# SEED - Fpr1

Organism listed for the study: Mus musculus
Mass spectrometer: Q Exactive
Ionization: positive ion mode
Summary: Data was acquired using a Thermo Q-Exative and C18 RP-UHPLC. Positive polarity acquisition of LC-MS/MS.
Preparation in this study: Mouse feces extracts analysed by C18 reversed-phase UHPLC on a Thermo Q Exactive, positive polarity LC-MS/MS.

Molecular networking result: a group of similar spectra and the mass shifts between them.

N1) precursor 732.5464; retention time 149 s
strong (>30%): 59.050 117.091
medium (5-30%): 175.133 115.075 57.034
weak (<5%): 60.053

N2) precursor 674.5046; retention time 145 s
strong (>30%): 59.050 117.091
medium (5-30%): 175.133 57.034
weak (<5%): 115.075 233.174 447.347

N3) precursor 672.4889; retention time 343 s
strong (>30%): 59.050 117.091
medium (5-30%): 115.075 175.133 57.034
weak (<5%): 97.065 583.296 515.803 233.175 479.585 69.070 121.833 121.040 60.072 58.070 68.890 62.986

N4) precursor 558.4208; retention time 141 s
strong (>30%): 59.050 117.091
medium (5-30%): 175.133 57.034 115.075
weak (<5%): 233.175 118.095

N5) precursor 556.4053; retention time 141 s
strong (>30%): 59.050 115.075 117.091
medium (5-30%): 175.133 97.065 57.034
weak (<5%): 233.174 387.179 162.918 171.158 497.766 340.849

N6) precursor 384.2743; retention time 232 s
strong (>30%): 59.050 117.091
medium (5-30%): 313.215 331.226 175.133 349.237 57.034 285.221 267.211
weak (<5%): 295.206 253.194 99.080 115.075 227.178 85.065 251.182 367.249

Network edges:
N1 = N4 +C9H18O3 (174.126)
N1 = N5 +C9H20O3 (176.141)
N2 = N4 +C6H12O2 (116.084)
N3 = N4 +C6H10O2 (114.068)
N4 = N6 +C6H22O5 (174.147)

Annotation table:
N1: [M+NH4]+ of C36H74O13: PPG (12), CC(O)COC(C)COC(C)COC(C)COC(C)COC(C)COC(C)COC(C)COC(C)COC(C)COC(C)COC(C)CO. Likely class: Organooxygen compounds.
N4: Assigned ions: 117.091 C6H13O2+, 59.050 C3H7O+. [M+NH4]+ of C27H56O10: PPG (9), CC(O)COC(C)COC(C)COC(C)COC(C)COC(C)COC(C)COC(C)COC(C)CO. Likely class: Organooxygen compounds. (p = 0.97)
N5: Assigned ions: 117.091 C6H13O2+, 115.075 C6H11O2+, 59.050 C3H7O+. Likely formula C27H54O10 ([M+NH4]+, ion C27H58NO10+). Likely class: Organooxygen compounds. (p = 0.95)
N2: [M+NH4]+ of C33H68O12: PPG (11), CC(O)COC(C)COC(C)COC(C)COC(C)COC(C)COC(C)COC(C)COC(C)COC(C)COC(C)CO. Likely class: Organooxygen compounds.
N3: Likely formula C33H66O12 ([M+NH4]+, ion C33H70NO12+).
N6: The ion is C21H38NO5+.
